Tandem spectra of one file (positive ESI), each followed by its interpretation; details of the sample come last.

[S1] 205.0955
(132.0779 m/z, 5)
(146.0569 m/z, 22)
(159.0880 m/z, 5)
(188.0683 m/z, 100) "C11H10NO2+ (loss of NH3)"
(189.0697 m/z, 4)
(205.0951 m/z, 11) "C11H13N2O2+ (precursor)"
Annotation?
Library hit: Tryptophan; C11H12N2O2; [M+H]+; NC(Cc1c[nH]c2ccccc12)C(=O)O. The isomer O=C(O)CNCc1c[nH]c2ccccc12 fits about as well. RT = 79 s

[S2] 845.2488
(139.0371 m/z, 10) "C7H7O3+"
(223.0924 m/z, 4)
(291.0850 m/z, 100) "C15H15O6+"
(292.0860 m/z, 14)
(293.0890 m/z, 4)
(423.1312 m/z, 21)
(424.1317 m/z, 6)
What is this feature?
Composition C40H45O20+; not identified further. Estimated probability 0.94. RT = 127 s.
Possible structures for C20H22O10 [2M+H]+ (probability): Oc1ccc(C2Oc3cc(OC4OCC(O)C(O)C4O)cc(O)c3CC2O)cc1O: 30%; OCC1OC(Oc2cc(O)c3c(c2)OC(c2ccc(O)c(O)c2)C(O)C3)C(O)C1O: 8%; something else: 62%

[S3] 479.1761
(85.0228 m/z, 9)
(87.0366 m/z, 6)
(115.0336 m/z, 7)
(133.0459 m/z, 23)
(145.0461 m/z, 5)
(153.0485 m/z, 4)
(167.0678 m/z, 11) "C9H11O3+"
(170.0573 m/z, 5)
(178.0586 m/z, 8)
(182.0563 m/z, 9)
(184.0722 m/z, 6)
(185.0790 m/z, 92) "C9H13O4+"
(186.0800 m/z, 7)
(194.0546 m/z, 28)
(195.0614 m/z, 12)
(197.0800 m/z, 33) "C10H13O4+"
(198.0816 m/z, 7)
(209.0789 m/z, 100) "C11H13O4+"
(210.0798 m/z, 13)
(221.0792 m/z, 11) "C12H13O4+"
(223.0932 m/z, 7) "C12H15O4+"
(227.0895 m/z, 90) "C11H15O5+"
(228.0943 m/z, 14)
(235.0899 m/z, 4)
(236.0653 m/z, 4)
(251.0898 m/z, 27) "C13H15O5+"
(251.1243 m/z, 9)
(263.0895 m/z, 23) "C14H15O5+"
(281.1019 m/z, 75) "C14H17O6+"
(282.1018 m/z, 11)
(293.1036 m/z, 6)
(299.1092 m/z, 27)
(300.1135 m/z, 5)
(311.1137 m/z, 21) "C15H19O7+"
(317.1227 m/z, 21)
(318.1304 m/z, 4)
Which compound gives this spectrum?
Formula C20H30O13, ion [M+H]+. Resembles Kelampayoside A (COc1cc(OC2OC(COC3OCC(O)(CO)C3O)C(O)C(O)C2O)cc(OC)c1OC) but not peak for peak; possibly an isomer. RT = 137 s

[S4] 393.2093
(89.0592 m/z, 1) "C4H9O2+"
(125.0556 m/z, 1) "C5H10NaO2+"
(141.0548 m/z, 1) "C7H9O3+"
(163.0715 m/z, 1)
(164.0723 m/z, 1)
(165.0471 m/z, 1)
(177.0481 m/z, 1)
(179.0693 m/z, 1) "C10H11O3+"
(186.0530 m/z, 1)
(207.0709 m/z, 1)
(207.0976 m/z, 1)
(209.0762 m/z, 11)
(209.1138 m/z, 1)
(210.0800 m/z, 2)
(219.0991 m/z, 1)
(230.1675 m/z, 1)
(240.1592 m/z, 1)
(243.0574 m/z, 1)
(249.1153 m/z, 1)
(259.0705 m/z, 1)
(272.0328 m/z, 1)
(303.1008 m/z, 1)
(305.1014 m/z, 1)
(312.0856 m/z, 1)
(313.1381 m/z, 1)
(322.1238 m/z, 1)
(329.7932 m/z, 1)
(337.1052 m/z, 1)
(339.1217 m/z, 1)
(339.1812 m/z, 1)
(355.1230 m/z, 1)
(369.1278 m/z, 1)
(377.2184 m/z, 1)
(379.2382 m/z, 1)
(391.1542 m/z, 1)
(393.2090 m/z, 100) "C16H34NaO9+ (precursor)"
Identity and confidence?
Composition C16H34NaO9+; not identified further. Another ion of the same compound would help confirm this. Estimated probability 0.93. RT = 145 s

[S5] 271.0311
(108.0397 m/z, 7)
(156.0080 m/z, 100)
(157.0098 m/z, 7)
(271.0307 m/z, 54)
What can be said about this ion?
sulfamethizole, C9H10N4O2S2, [M+H]+, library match (level 2). SMILES Cc1nnc(NS(=O)(=O)c2ccc(N)cc2)s1. RT = 145 s

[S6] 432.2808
(89.0526 m/z, 13)
(133.0810 m/z, 43)
(177.1100 m/z, 21) "C8H17O4+"
(181.0485 m/z, 4) "C9H9O4+"
(221.1390 m/z, 4) "C10H21O5+"
(251.1326 m/z, 4)
(265.1643 m/z, 5)
(327.2036 m/z, 6)
(371.2254 m/z, 5) "C16H35O9+ (loss of C2H7NO)"
(397.2387 m/z, 3)
(415.2533 m/z, 100) "C18H39O10+ (loss of NH3)"
(416.2526 m/z, 17)
(417.2610 m/z, 4)
(432.2831 m/z, 32) "C18H42NO10+ (precursor)"
Best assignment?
Composition C18H42NO10+; not identified further. Another ion of the same compound would help confirm this. Estimated probability 0.93. RT = 147 s

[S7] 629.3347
(151.0748 m/z, 2)
(179.1085 m/z, 7) "C8H16FO3+"
(181.0468 m/z, 12) "C9H9O4+"
(187.1088 m/z, 3) "C8H15N2O3+"
(283.1544 m/z, 4) "C15H23O5+"
(293.1331 m/z, 3)
(297.1198 m/z, 4) "C17H17N2O3+"
(301.0646 m/z, 3)
(313.0767 m/z, 3)
(320.0952 m/z, 2)
(325.2057 m/z, 4) "C21H26FN2+"
(331.1161 m/z, 4)
(337.1031 m/z, 5)
(367.1710 m/z, 4)
(371.1082 m/z, 4) "C24H16FO3+"
(380.0679 m/z, 3)
(385.2299 m/z, 4)
(391.1762 m/z, 3)
(393.1768 m/z, 3)
(393.2439 m/z, 2)
(402.6532 m/z, 3)
(409.1376 m/z, 3) "C27H21O4+"
(430.9194 m/z, 4)
(453.1934 m/z, 3) "C29H26FN2O2+"
(499.1870 m/z, 3) "C31H28FO5+"
(503.5946 m/z, 3)
(542.1971 m/z, 3)
(570.6816 m/z, 4)
(575.2145 m/z, 3)
(585.2922 m/z, 7) "C37H42FO5+ (loss of CH4N2)"
(605.3665 m/z, 3)
(609.1815 m/z, 5)
(611.3273 m/z, 5) "C38H44FN2O4+ (loss of H2O)"
(627.1993 m/z, 3)
(627.3154 m/z, 4)
(629.3356 m/z, 100) "C38H46FN2O5+ (precursor)"
Annotation?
Level 4: C38H45FN2O5 | [M+H]+. RT = 156 s

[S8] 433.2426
(125.0918 m/z, 4)
(135.0724 m/z, 4)
(153.0883 m/z, 5)
(171.0983 m/z, 11)
(189.1098 m/z, 15) "C9H17O4+"
(227.1267 m/z, 76) "C12H19O4+"
(228.1311 m/z, 7)
(245.1378 m/z, 100) "C12H21O5+"
(246.1406 m/z, 12)
(261.1119 m/z, 3)
(317.1671 m/z, 4)
(377.1512 m/z, 4)
(397.2204 m/z, 17) "C21H33O7+ (loss of 2 H2O)"
(415.2303 m/z, 50) "C21H35O8+ (loss of H2O)"
(416.2391 m/z, 13)
(431.1985 m/z, 3)
(431.2438 m/z, 6)
Annotation?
Ion formula probably C21H37O9+. RT = 207 s

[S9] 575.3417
(125.0923 m/z, 11)
(153.0858 m/z, 4)
(171.0997 m/z, 31) "C9H15O3+"
(172.1045 m/z, 6)
(189.1091 m/z, 13)
(227.1258 m/z, 57) "C12H19O4+"
(228.1332 m/z, 6)
(233.0774 m/z, 4) "C13H13O4+"
(245.1358 m/z, 30) "C12H21O5+"
(246.1373 m/z, 5)
(261.1071 m/z, 20)
(337.1057 m/z, 19)
(338.1056 m/z, 11)
(365.1376 m/z, 7)
(369.2257 m/z, 52) "C20H33O6+"
(370.2324 m/z, 18)
(371.2303 m/z, 6)
(387.2380 m/z, 100) "C20H35O7+"
(388.2403 m/z, 22)
(389.2426 m/z, 9)
(397.2239 m/z, 14) "C21H33O7+"
(399.2383 m/z, 8) "C21H35O7+"
(415.2306 m/z, 69) "C21H35O8+"
(416.2319 m/z, 14)
(417.2286 m/z, 6) "C17H37O11+"
(455.2651 m/z, 6) "C24H39O8+"
(538.3484 m/z, 5)
(539.3191 m/z, 38) "C29H47O9+ (loss of 2 H2O)"
(540.3177 m/z, 11)
(555.3571 m/z, 6)
(556.3508 m/z, 5)
(557.3322 m/z, 64) "C29H49O10+ (loss of H2O)"
(558.3387 m/z, 14)
(559.3524 m/z, 5)
(573.2562 m/z, 5)
(573.3258 m/z, 16)
Annotation?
C29H51O11+; most likely C29H50O11 as [M+H]+. No structure assigned. Estimated probability 0.93. RT = 236 s

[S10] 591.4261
(411.3621 m/z, 100) "C29H47O+"
(412.3657 m/z, 29)
(413.3676 m/z, 5)
(429.3727 m/z, 8) "C29H49O2+"
(589.4280 m/z, 21)
(591.4270 m/z, 10) "C35H59O7+ (precursor)"
What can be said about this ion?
C35H59O7+; most likely C35H58O7 as [M+H]+. No structure assigned. Estimated probability 0.95. RT = 315 s.
Possible structures for C35H58O7 [M+H]+ (probability): CCC(CCC(C)C1CCC2C3C(=O)C=C4CC(OC5OC(CO)C(O)C(O)C5O)CCC4(C)C3CCC12C)C(C)C: 47%; something else: 53%

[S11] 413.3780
(85.0975 m/z, 4)
(99.1081 m/z, 5)
(111.1113 m/z, 4)
(119.0812 m/z, 7)
(121.0957 m/z, 4)
(123.1128 m/z, 3)
(135.1141 m/z, 9)
(147.1119 m/z, 6)
(149.1327 m/z, 7) "C11H17+"
(157.0959 m/z, 3)
(159.1128 m/z, 13)
(160.1177 m/z, 6)
(161.1249 m/z, 5)
(173.1302 m/z, 8) "C13H17+"
(174.1327 m/z, 6)
(177.1217 m/z, 7)
(187.1471 m/z, 3) "C14H19+"
(199.1517 m/z, 5)
(213.1627 m/z, 3) "C16H21+"
(215.1819 m/z, 3)
(227.1790 m/z, 5) "C17H23+"
(231.2134 m/z, 3)
(241.1933 m/z, 5) "C18H25+"
(253.1901 m/z, 3)
(255.2124 m/z, 5)
(261.2147 m/z, 3)
(261.2640 m/z, 5)
(273.2175 m/z, 4) "C19H29O+"
(273.2589 m/z, 3) "C20H33+"
(275.2740 m/z, 4) "C20H35+"
(395.3680 m/z, 72) "C29H47+ (loss of H2O)"
(396.3722 m/z, 17)
(397.3694 m/z, 4)
(411.3289 m/z, 5)
(411.3626 m/z, 7)
(413.3797 m/z, 100) "C29H49O+ (precursor)"
Annotation?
Composition C29H49O+; not identified further. Estimated probability 0.94. RT = 340 s.
Possible structures for C29H48O [M+H]+ (probability): 4,4-dimethyl-8,14-cholestadien-3beta-ol, CC(C)CCCC(C)C1CC=C2C3=C(CCC21C)C1(C)CCC(O)C(C)(C)C1CC3: 14%; CC(C)CCCC(C)C1CCC2C3=CC=C4CCC(O)CCC4(C)C(CCC21C)C3: 6%; something else: 80%

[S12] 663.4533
(87.0383 m/z, 3)
(99.0752 m/z, 2)
(101.0896 m/z, 2)
(108.0819 m/z, 6)
(115.0710 m/z, 6)
(117.0866 m/z, 9)
(137.1051 m/z, 4)
(166.1239 m/z, 4)
(175.1287 m/z, 8)
(176.1345 m/z, 2)
(195.1447 m/z, 2)
(233.1718 m/z, 7)
(291.2121 m/z, 3)
(327.0764 m/z, 4)
(383.1368 m/z, 6) "C22H24O4P+"
(384.1480 m/z, 2)
(425.3064 m/z, 2)
(439.2034 m/z, 8) "C26H32O4P+"
(440.2065 m/z, 2)
(495.2655 m/z, 28) "C30H40O4P+"
(496.2691 m/z, 11)
(497.2736 m/z, 3)
(551.3277 m/z, 39) "C34H48O4P+"
(552.3290 m/z, 10)
(553.3362 m/z, 3) "C34H50O4P+"
(607.3915 m/z, 48) "C38H56O4P+ (loss of C4H8)"
(608.3955 m/z, 20)
(609.3979 m/z, 4)
(661.4613 m/z, 3)
(663.4544 m/z, 100) "C42H64O4P+ (precursor)"
What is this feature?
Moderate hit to Tris(2,4-di-tert-butylphenyl)phosphate, CC(C)(C)c1ccc(OP(=O)(Oc2ccc(C(C)(C)C)cc2C(C)(C)C)Oc2ccc(C(C)(C)C)cc2C(C)(C)C)c(C(C)(C)C)c1; C42H63O4P as [M+H]+. The formula is firmer than the structure. RT = 380 s

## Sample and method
Source: Homo sapiens
MS platform: maXis
Study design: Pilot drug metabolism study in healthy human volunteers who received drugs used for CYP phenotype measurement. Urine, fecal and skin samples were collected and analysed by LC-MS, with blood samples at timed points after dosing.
Material: skin
Clinical group: healthy
Title: DrugMetabolism
Keywords: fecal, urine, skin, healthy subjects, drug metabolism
